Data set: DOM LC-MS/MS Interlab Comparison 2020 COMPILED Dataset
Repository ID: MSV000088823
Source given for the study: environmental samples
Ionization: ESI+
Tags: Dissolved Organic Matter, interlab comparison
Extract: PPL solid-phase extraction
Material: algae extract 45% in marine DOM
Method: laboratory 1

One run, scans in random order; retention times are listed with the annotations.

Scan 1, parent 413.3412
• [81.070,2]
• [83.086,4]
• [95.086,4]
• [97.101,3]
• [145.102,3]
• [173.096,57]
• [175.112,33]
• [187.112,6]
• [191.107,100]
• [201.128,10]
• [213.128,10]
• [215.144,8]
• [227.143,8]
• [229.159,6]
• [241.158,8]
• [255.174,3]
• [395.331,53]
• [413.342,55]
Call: Likely formula C28H44O2 ([M+H]+, ion C28H45O2+). Class: Steroids and steroid derivatives. Confidence 0.96. Retention time: 11.9 min.
Ranked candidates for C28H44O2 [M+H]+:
- CC(C)C(C)CCC(C)C1CCC2C3=C(CCC21C)C1(C)CCC(O)CC1=CC3=O (in silico) 0.20
- none of these 0.80
Annotated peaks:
- 413.342 = C28H45O2+ (precursor)
- 395.331 = C28H43O+ (loss of H2O)
- 241.158 = C17H21O+
- 229.159 = C16H21O+
- 227.143 = C16H19O+
- 215.144 = C15H19O+
- 213.128 = C15H17O+
- 201.128 = C14H17O+
- 191.107 = C12H15O2+
- 187.112 = C13H15O+
- 175.112 = C12H15O+
- 173.096 = C12H13O+
- 95.086 = C7H11+

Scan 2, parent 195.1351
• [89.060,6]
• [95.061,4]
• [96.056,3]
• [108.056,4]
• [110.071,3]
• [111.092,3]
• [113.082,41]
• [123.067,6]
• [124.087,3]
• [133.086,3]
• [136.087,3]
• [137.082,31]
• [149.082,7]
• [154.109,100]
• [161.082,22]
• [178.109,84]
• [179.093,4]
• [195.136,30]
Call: Ion formula C8H15N6+; adduct and structure open. Confidence 0.99. Retention time: 11.0 min.
Annotated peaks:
- 195.136 = C8H15N6+ (precursor)
- 178.109 = C8H12N5+ (loss of NH3)
- 154.109 = C6H12N5+ (loss of C2H3N)
- 149.082 = C7H9N4+ (loss of CH6N2)
- 137.082 = C6H9N4+ (loss of C2H6N2)
- 123.067 = C5H7N4+ (loss of C3H8N2)
- 113.082 = C4H9N4+ (loss of C4H6N2)
- 95.061 = C5H7N2+

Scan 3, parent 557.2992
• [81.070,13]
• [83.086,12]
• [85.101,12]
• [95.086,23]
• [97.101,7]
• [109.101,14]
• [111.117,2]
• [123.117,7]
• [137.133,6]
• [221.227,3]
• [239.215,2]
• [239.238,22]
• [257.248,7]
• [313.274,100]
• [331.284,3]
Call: Likely formula C25H48O11S ([M+H]+, ion C25H49O11S+). Confidence 0.95. Retention time: 14.4 min.
Annotated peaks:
- 313.274 = C19H37O3+
- 257.248 = C16H33O2+
- 239.238 = C16H31O+
- 137.133 = C10H17+
- 123.117 = C9H15+
- 109.101 = C8H13+
- 97.101 = C7H13+
- 95.086 = C7H11+
- 85.101 = C6H13+
- 83.086 = C6H11+
- 81.070 = C6H9+

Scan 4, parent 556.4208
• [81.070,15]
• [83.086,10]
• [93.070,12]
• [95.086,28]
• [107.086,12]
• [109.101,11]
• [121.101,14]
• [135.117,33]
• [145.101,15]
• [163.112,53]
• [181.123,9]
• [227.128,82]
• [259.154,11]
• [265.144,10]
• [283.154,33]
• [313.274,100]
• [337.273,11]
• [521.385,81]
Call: Likely formula C31H54O7 ([M+NH4]+, ion C31H58NO7+). Class: Glycerolipids. Confidence 0.97. Retention time: 11.6 min.
Annotated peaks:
- 521.385 = C31H53O6+ (loss of H2O + NH3)
- 337.273 = C21H37O3+
- 313.274 = C19H37O3+
- 283.154 = C15H23O5+
- 265.144 = C15H21O4+
- 259.154 = C13H23O5+
- 227.128 = C12H19O4+
- 181.123 = C11H17O2+
- 163.112 = C11H15O+
- 145.101 = C11H13+
- 135.117 = C10H15+
- 109.101 = C8H13+
- 107.086 = C8H11+
- 95.086 = C7H11+
- 93.070 = C7H9+
- 83.086 = C6H11+
- 81.070 = C6H9+

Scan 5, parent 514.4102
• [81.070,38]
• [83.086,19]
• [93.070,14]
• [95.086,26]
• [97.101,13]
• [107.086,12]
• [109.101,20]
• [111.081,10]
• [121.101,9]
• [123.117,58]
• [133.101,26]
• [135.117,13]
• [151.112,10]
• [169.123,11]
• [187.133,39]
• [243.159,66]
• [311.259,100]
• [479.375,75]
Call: Ion formula C29H56NO6+; adduct and structure open. Class: Glycerolipids. Confidence 0.99. Retention time: 11.4 min.
Annotated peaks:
- 479.375 = C29H51O5+ (loss of H2O + NH3)
- 311.259 = C19H35O3+
- 243.159 = C13H23O4+
- 187.133 = C10H19O3+
- 169.123 = C10H17O2+
- 151.112 = C10H15O+
- 135.117 = C10H15+
- 133.101 = C10H13+
- 123.117 = C9H15+
- 111.081 = C7H11O+
- 109.101 = C8H13+
- 107.086 = C8H11+
- 97.101 = C7H13+
- 95.086 = C7H11+
- 93.070 = C7H9+
- 83.086 = C6H11+
- 81.070 = C6H9+

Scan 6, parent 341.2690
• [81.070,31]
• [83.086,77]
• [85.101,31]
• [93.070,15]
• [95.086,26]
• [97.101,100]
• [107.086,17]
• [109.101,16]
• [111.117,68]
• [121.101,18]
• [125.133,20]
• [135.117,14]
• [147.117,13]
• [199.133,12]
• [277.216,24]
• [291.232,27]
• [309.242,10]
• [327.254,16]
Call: Ion formula C20H37O4+; adduct and structure open. Confidence 1.00. Retention time: 10.9 min.
Annotated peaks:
- 309.242 = C19H33O3+ (loss of CH4O)
- 291.232 = C19H31O2+ (loss of CH6O2)
- 277.216 = C18H29O2+ (loss of C2H8O2)
- 199.133 = C11H19O3+
- 147.117 = C11H15+
- 135.117 = C10H15+
- 125.133 = C9H17+
- 111.117 = C8H15+
- 109.101 = C8H13+
- 107.086 = C8H11+
- 97.101 = C7H13+
- 95.086 = C7H11+
- 93.070 = C7H9+
- 85.101 = C6H13+
- 83.086 = C6H11+
- 81.070 = C6H9+

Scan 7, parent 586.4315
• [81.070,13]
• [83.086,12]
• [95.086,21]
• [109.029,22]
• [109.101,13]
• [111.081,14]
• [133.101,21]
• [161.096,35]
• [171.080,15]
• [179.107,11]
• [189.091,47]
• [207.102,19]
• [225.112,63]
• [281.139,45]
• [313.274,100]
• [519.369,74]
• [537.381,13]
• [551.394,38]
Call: Likely formula C32H56O8 ([M+NH4]+, ion C32H60NO8+). Class: Glycerolipids. Confidence 0.99. Retention time: 11.7 min.
Annotated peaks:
- 551.394 = C32H55O7+ (loss of H2O + NH3)
- 519.369 = C31H51O6+ (loss of CH9NO2)
- 313.274 = C19H37O3+
- 281.139 = C15H21O5+
- 225.112 = C12H17O4+
- 207.102 = C12H15O3+
- 189.091 = C12H13O2+
- 179.107 = C11H15O2+
- 171.080 = C12H11O+
- 161.096 = C11H13O+
- 133.101 = C10H13+
- 111.081 = C7H11O+
- 109.101 = C8H13+
- 109.029 = C6H5O2+
- 95.086 = C7H11+
- 83.086 = C6H11+
- 81.070 = C6H9+

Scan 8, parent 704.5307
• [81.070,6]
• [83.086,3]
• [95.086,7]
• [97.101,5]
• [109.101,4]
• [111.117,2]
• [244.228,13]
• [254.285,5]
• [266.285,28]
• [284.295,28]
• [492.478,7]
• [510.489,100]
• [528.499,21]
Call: Likely formula C38H73NO10 ([M+H]+, ion C38H74NO10+). Class: Sphingolipids. Confidence 0.99. Retention time: 13.0 min.
Ranked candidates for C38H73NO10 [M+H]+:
- Alpha-Galactouronosylceramide II, CCCCCCCCCCCCCCCC(O)C(COC1OC(C(=O)O)C(O)C(O)C1O)NC(=O)C(O)CCCCCCCCCCCC 0.62
- none of these 0.38
Annotated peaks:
- 528.499 = C32H66NO4+
- 510.489 = C32H64NO3+
- 492.478 = C32H62NO2+
- 284.295 = C18H38NO+
- 266.285 = C18H36N+
- 254.285 = C17H36N+
- 244.228 = C14H30NO2+
- 109.101 = C8H13+
- 97.101 = C7H13+
- 95.086 = C7H11+
- 81.070 = C6H9+

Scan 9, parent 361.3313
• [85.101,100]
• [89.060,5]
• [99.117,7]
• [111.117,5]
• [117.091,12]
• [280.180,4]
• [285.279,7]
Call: Likely formula C21H44O4 ([M+H]+, ion C21H45O4+). Confidence 0.98. Retention time: 11.5 min.
Ranked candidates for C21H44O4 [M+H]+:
- 2-[2-(2-pentadecoxyethoxy)ethoxy]ethanol, CCCCCCCCCCCCCCCOCCOCCOCCO 0.17
- 1-[1-(1-dodecoxypropan-2-yloxy)propan-2-yloxy]propan-2-ol, CCCCCCCCCCCCOCC(C)OCC(C)OCC(C)O 0.03
- none of these 0.80
Annotated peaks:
- 285.279 = C18H37O2+ (loss of C3H8O2)
- 117.091 = C6H13O2+
- 111.117 = C8H15+
- 99.117 = C7H15+
- 85.101 = C6H13+

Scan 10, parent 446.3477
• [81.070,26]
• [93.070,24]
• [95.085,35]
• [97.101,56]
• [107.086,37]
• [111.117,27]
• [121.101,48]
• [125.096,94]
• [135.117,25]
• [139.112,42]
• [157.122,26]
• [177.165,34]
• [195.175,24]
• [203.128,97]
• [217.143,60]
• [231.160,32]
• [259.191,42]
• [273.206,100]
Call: Likely formula C24H44O6 ([M+NH4]+, ion C24H48NO6+). Class: Fatty Acyls. Confidence 0.97. Retention time: 11.3 min.
Ranked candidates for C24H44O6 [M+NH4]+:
- O=C(O)CCCCCCCCCCCCCOC(=O)CCCCCCCCC(=O)O (in silico) 0.12
- none of these 0.88
Annotated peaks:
- 273.206 = C15H29O4+
- 259.191 = C14H27O4+
- 231.160 = C12H23O4+
- 217.143 = C11H21O4+
- 203.128 = C10H19O4+
- 195.175 = C13H23O+
- 177.165 = C13H21+
- 157.122 = C9H17O2+
- 139.112 = C9H15O+
- 135.117 = C10H15+
- 125.096 = C8H13O+
- 111.117 = C8H15+
- 107.086 = C8H11+
- 97.101 = C7H13+
- 95.085 = C7H11+
- 93.070 = C7H9+
- 81.070 = C6H9+

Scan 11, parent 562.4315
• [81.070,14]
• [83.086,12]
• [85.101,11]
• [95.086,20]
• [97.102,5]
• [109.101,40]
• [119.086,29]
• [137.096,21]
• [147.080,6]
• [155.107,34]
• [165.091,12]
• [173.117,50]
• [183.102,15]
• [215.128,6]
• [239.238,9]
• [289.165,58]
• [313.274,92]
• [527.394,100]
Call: Likely formula C30H56O8 ([M+NH4]+, ion C30H60NO8+). Confidence 1.00. Retention time: 11.5 min.
Annotated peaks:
- 527.394 = C30H55O7+ (loss of H2O + NH3)
- 313.274 = C19H37O3+
- 289.165 = C14H25O6+
- 239.238 = C16H31O+
- 215.128 = C11H19O4+
- 183.102 = C10H15O3+
- 173.117 = C9H17O3+
- 165.091 = C10H13O2+
- 155.107 = C9H15O2+
- 147.080 = C10H11O+
- 137.096 = C9H13O+
- 119.086 = C9H11+
- 109.101 = C8H13+
- 97.102 = C7H13+
- 95.086 = C7H11+
- 85.101 = C6H13+
- 83.086 = C6H11+
- 81.070 = C6H9+

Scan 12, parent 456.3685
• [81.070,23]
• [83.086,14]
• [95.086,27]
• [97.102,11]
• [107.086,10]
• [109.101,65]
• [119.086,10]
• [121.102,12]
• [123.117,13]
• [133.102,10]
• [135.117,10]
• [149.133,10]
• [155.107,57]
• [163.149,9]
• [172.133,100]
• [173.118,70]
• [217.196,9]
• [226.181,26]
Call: Best ion formula, uncertain: C26H50NO5+. Confidence 0.87. Retention time: 10.9 min.
Annotated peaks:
- 226.181 = C13H24NO2+
- 217.196 = C16H25+
- 173.118 = C9H17O3+
- 172.133 = C9H18NO2+
- 163.149 = C12H19+
- 155.107 = C9H15O2+
- 149.133 = C11H17+
- 135.117 = C10H15+
- 133.102 = C10H13+
- 123.117 = C9H15+
- 119.086 = C9H11+
- 109.101 = C8H13+
- 107.086 = C8H11+
- 97.102 = C7H13+
- 95.086 = C7H11+
- 83.086 = C6H11+
- 81.070 = C6H9+

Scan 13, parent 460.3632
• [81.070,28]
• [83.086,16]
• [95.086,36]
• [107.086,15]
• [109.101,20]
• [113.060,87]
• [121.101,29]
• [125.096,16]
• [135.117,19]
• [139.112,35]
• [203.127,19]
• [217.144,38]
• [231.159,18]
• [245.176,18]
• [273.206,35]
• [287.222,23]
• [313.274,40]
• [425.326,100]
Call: Likely formula C25H46O6 ([M+NH4]+, ion C25H50NO6+). Confidence 0.94. Retention time: 11.4 min.
Annotated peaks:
- 425.326 = C25H45O5+ (loss of H2O + NH3)
- 313.274 = C19H37O3+
- 287.222 = C16H31O4+
- 273.206 = C15H29O4+
- 245.176 = C13H25O4+
- 231.159 = C12H23O4+
- 217.144 = C11H21O4+
- 203.127 = C10H19O4+
- 139.112 = C9H15O+
- 135.117 = C10H15+
- 125.096 = C8H13O+
- 113.060 = C6H9O2+
- 109.101 = C8H13+
- 107.086 = C8H11+
- 95.086 = C7H11+
- 83.086 = C6H11+
- 81.070 = C6H9+

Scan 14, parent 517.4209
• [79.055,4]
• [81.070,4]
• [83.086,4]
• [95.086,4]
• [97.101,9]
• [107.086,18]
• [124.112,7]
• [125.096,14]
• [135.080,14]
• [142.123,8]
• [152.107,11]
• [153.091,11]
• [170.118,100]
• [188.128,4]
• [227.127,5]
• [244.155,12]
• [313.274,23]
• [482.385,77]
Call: Likely formula C28H53NO6 ([M+NH4]+, ion C28H57N2O6+). Confidence 1.00. Retention time: 11.2 min.
Annotated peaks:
- 482.385 = C28H52NO5+ (loss of H2O + NH3)
- 313.274 = C19H37O3+
- 244.155 = C12H22NO4+
- 227.127 = C12H19O4+
- 170.118 = C9H16NO2+
- 153.091 = C9H13O2+
- 152.107 = C9H14NO+
- 142.123 = C8H16NO+
- 135.080 = C9H11O+
- 125.096 = C8H13O+
- 124.112 = C8H14N+
- 107.086 = C8H11+
- 97.101 = C7H13+
- 95.086 = C7H11+
- 79.055 = C6H7+

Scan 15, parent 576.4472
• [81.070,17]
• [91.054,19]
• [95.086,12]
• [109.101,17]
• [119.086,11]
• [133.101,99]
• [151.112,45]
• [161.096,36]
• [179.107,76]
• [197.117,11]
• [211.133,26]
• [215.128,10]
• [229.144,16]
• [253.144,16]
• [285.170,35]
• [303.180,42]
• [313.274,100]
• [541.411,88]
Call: Likely formula C31H58O8 ([M+NH4]+, ion C31H62NO8+). Confidence 0.99. Retention time: 11.6 min.
Annotated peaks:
- 541.411 = C31H57O7+ (loss of H2O + NH3)
- 313.274 = C19H37O3+
- 303.180 = C15H27O6+
- 285.170 = C15H25O5+
- 253.144 = C14H21O4+
- 229.144 = C12H21O4+
- 215.128 = C11H19O4+
- 211.133 = C12H19O3+
- 197.117 = C11H17O3+
- 179.107 = C11H15O2+
- 161.096 = C11H13O+
- 151.112 = C10H15O+
- 133.101 = C10H13+
- 119.086 = C9H11+
- 109.101 = C8H13+
- 95.086 = C7H11+
- 91.054 = C7H7+
- 81.070 = C6H9+

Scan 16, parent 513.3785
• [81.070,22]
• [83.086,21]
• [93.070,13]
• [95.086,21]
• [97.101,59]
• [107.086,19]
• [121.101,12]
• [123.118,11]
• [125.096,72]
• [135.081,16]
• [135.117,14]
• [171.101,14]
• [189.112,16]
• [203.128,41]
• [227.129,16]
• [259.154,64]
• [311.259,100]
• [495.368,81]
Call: Likely formula C29H52O7 ([M+H]+, ion C29H53O7+). Class: Glycerolipids. Confidence 0.91. Retention time: 11.5 min.
Annotated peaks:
- 495.368 = C29H51O6+ (loss of H2O)
- 311.259 = C19H35O3+
- 259.154 = C13H23O5+
- 227.129 = C12H19O4+
- 203.128 = C10H19O4+
- 189.112 = C9H17O4+
- 171.101 = C9H15O3+
- 135.117 = C10H15+
- 135.081 = C9H11O+
- 125.096 = C8H13O+
- 123.118 = C9H15+
- 107.086 = C8H11+
- 97.101 = C7H13+
- 95.086 = C7H11+
- 93.070 = C7H9+
- 83.086 = C6H11+
- 81.070 = C6H9+

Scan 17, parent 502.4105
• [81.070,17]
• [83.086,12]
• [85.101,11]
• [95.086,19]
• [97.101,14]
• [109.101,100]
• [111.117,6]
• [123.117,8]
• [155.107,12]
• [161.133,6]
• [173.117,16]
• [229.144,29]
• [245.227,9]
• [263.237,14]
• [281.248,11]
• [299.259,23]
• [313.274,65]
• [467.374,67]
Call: Ion formula C28H56NO6+; adduct and structure open. Class: Glycerolipids. Confidence 1.00. Retention time: 11.6 min.
Annotated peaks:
- 467.374 = C28H51O5+ (loss of H2O + NH3)
- 313.274 = C19H37O3+
- 299.259 = C18H35O3+
- 281.248 = C18H33O2+
- 263.237 = C18H31O+
- 245.227 = C18H29+
- 229.144 = C12H21O4+
- 173.117 = C9H17O3+
- 161.133 = C12H17+
- 155.107 = C9H15O2+
- 123.117 = C9H15+
- 111.117 = C8H15+
- 109.101 = C8H13+
- 97.101 = C7H13+
- 95.086 = C7H11+
- 85.101 = C6H13+
- 83.086 = C6H11+
- 81.070 = C6H9+

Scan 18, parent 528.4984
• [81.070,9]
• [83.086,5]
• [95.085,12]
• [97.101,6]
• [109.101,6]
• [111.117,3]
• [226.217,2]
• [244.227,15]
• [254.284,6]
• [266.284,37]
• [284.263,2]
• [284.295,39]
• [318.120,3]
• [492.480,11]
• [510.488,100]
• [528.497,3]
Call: Likely formula C32H65NO4 ([M+H]+, ion C32H66NO4+). Class: Sphingolipids. Confidence 1.00. Retention time: 14.2 min.
Annotated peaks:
- 528.497 = C32H66NO4+ (precursor)
- 510.488 = C32H64NO3+ (loss of H2O)
- 284.295 = C18H38NO+
- 266.284 = C18H36N+
- 254.284 = C17H36N+
- 244.227 = C14H30NO2+
- 109.101 = C8H13+
- 97.101 = C7H13+
- 95.085 = C7H11+
- 83.086 = C6H11+
- 81.070 = C6H9+

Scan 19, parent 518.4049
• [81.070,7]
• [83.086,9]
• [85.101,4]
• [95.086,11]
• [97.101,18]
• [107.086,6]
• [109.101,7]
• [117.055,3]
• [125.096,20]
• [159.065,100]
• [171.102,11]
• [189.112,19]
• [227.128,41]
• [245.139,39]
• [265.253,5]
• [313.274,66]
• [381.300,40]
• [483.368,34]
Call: Likely formula C28H52O7 ([M+NH4]+, ion C28H56NO7+). Confidence 0.97. Retention time: 11.4 min.
Annotated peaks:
- 483.368 = C28H51O6+ (loss of H2O + NH3)
- 313.274 = C19H37O3+
- 265.253 = C18H33O+
- 245.139 = C12H21O5+
- 227.128 = C12H19O4+
- 189.112 = C9H17O4+
- 171.102 = C9H15O3+
- 159.065 = C7H11O4+
- 125.096 = C8H13O+
- 109.101 = C8H13+
- 107.086 = C8H11+
- 97.101 = C7H13+
- 95.086 = C7H11+
- 85.101 = C6H13+
- 83.086 = C6H11+
- 81.070 = C6H9+

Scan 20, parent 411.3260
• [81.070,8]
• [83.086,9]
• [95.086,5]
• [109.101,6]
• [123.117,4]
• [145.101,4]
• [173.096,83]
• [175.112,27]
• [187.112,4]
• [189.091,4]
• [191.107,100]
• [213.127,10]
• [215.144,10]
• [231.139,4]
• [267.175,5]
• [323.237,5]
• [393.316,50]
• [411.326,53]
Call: Ion formula C28H43O2+; adduct and structure open. Class: Steroids and steroid derivatives. Confidence 1.00. Retention time: 11.6 min.
Annotated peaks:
- 411.326 = C28H43O2+ (precursor)
- 393.316 = C28H41O+ (loss of H2O)
- 323.237 = C23H31O+ (loss of C5H12O)
- 267.175 = C19H23O+
- 231.139 = C15H19O2+
- 215.144 = C15H19O+
- 213.127 = C15H17O+
- 191.107 = C12H15O2+
- 175.112 = C12H15O+
- 173.096 = C12H13O+
- 145.101 = C11H13+
- 109.101 = C8H13+
- 95.086 = C7H11+
- 83.086 = C6H11+
- 81.070 = C6H9+

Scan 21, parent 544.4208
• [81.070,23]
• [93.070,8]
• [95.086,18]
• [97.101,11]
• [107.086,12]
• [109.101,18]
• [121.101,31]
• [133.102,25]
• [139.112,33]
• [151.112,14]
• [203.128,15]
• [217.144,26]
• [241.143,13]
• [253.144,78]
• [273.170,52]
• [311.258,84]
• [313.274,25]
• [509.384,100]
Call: Ion formula C30H58NO7+; adduct and structure open. Confidence 1.00. Retention time: 11.6 min.
Annotated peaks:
- 509.384 = C30H53O6+ (loss of H2O + NH3)
- 313.274 = C19H37O3+
- 311.258 = C19H35O3+
- 273.170 = C14H25O5+
- 253.144 = C14H21O4+
- 241.143 = C13H21O4+
- 217.144 = C11H21O4+
- 203.128 = C10H19O4+
- 151.112 = C10H15O+
- 139.112 = C9H15O+
- 133.102 = C10H13+
- 109.101 = C8H13+
- 107.086 = C8H11+
- 97.101 = C7H13+
- 95.086 = C7H11+
- 93.070 = C7H9+
- 81.070 = C6H9+

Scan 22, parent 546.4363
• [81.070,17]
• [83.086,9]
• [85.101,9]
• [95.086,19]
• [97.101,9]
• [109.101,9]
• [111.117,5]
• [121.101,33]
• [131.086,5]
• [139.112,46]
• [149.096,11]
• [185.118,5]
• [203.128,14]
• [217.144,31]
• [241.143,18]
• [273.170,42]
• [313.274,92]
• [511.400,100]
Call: Ion formula C30H60NO7+; adduct and structure open. Class: Glycerolipids. Confidence 1.00. Retention time: 12.1 min.
Annotated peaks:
- 511.400 = C30H55O6+ (loss of H2O + NH3)
- 313.274 = C19H37O3+
- 273.170 = C14H25O5+
- 241.143 = C13H21O4+
- 217.144 = C11H21O4+
- 203.128 = C10H19O4+
- 185.118 = C10H17O3+
- 149.096 = C10H13O+
- 139.112 = C9H15O+
- 131.086 = C10H11+
- 111.117 = C8H15+
- 109.101 = C8H13+
- 97.101 = C7H13+
- 95.086 = C7H11+
- 85.101 = C6H13+
- 83.086 = C6H11+
- 81.070 = C6H9+

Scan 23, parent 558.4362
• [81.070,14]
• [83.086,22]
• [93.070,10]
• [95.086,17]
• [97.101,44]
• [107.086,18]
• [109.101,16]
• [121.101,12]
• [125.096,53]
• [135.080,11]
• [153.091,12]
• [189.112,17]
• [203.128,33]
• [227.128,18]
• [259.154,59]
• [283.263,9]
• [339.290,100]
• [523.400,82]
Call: Likely formula C31H56O7 ([M+NH4]+, ion C31H60NO7+). Class: Glycerolipids. Confidence 0.99. Retention time: 11.9 min.
Annotated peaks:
- 523.400 = C31H55O6+ (loss of H2O + NH3)
- 339.290 = C21H39O3+
- 283.263 = C18H35O2+
- 259.154 = C13H23O5+
- 227.128 = C12H19O4+
- 203.128 = C10H19O4+
- 189.112 = C9H17O4+
- 153.091 = C9H13O2+
- 135.080 = C9H11O+
- 125.096 = C8H13O+
- 109.101 = C8H13+
- 107.086 = C8H11+
- 97.101 = C7H13+
- 95.086 = C7H11+
- 93.070 = C7H9+
- 83.086 = C6H11+
- 81.070 = C6H9+

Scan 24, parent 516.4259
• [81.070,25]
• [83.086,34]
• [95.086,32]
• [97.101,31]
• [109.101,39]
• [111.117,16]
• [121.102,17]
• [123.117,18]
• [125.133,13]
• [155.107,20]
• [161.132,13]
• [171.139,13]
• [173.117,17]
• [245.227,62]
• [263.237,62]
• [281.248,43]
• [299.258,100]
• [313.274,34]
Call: Likely formula C29H54O6 ([M+NH4]+, ion C29H58NO6+). Confidence 0.97. Retention time: 12.4 min.
Annotated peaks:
- 313.274 = C19H37O3+
- 299.258 = C18H35O3+
- 281.248 = C18H33O2+
- 263.237 = C18H31O+
- 245.227 = C18H29+
- 173.117 = C9H17O3+
- 171.139 = C10H19O2+
- 161.132 = C12H17+
- 155.107 = C9H15O2+
- 125.133 = C9H17+
- 123.117 = C9H15+
- 111.117 = C8H15+
- 109.101 = C8H13+
- 97.101 = C7H13+
- 95.086 = C7H11+
- 83.086 = C6H11+
- 81.070 = C6H9+

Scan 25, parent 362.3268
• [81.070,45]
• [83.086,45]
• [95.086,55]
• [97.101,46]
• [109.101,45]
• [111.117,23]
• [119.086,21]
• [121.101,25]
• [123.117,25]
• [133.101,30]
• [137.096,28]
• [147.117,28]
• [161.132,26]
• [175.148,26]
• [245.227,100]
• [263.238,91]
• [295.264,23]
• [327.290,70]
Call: Likely formula C20H40O4 ([M+NH4]+, ion C20H44NO4+). Confidence 0.98. Retention time: 10.9 min.
Annotated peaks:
- 327.290 = C20H39O3+ (loss of H2O + NH3)
- 295.264 = C19H35O2+ (loss of CH9NO2)
- 263.238 = C18H31O+ (loss of C2H13NO3)
- 245.227 = C18H29+
- 175.148 = C13H19+
- 161.132 = C12H17+
- 147.117 = C11H15+
- 137.096 = C9H13O+
- 133.101 = C10H13+
- 123.117 = C9H15+
- 119.086 = C9H11+
- 111.117 = C8H15+
- 109.101 = C8H13+
- 97.101 = C7H13+
- 95.086 = C7H11+
- 83.086 = C6H11+
- 81.070 = C6H9+

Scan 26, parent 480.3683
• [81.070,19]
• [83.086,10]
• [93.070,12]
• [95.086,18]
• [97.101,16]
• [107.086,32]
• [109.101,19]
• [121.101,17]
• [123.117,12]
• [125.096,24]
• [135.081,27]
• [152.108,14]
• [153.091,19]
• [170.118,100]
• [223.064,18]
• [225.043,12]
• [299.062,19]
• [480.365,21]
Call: Ion formula C28H50NO5+; adduct and structure open. Confidence 0.93. Retention time: 10.8 min.
Annotated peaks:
- 480.365 = C28H50NO5+ (precursor)
- 170.118 = C9H16NO2+
- 153.091 = C9H13O2+
- 152.108 = C9H14NO+
- 135.081 = C9H11O+
- 125.096 = C8H13O+
- 123.117 = C9H15+
- 109.101 = C8H13+
- 107.086 = C8H11+
- 97.101 = C7H13+
- 95.086 = C7H11+
- 93.070 = C7H9+
- 83.086 = C6H11+
- 81.070 = C6H9+
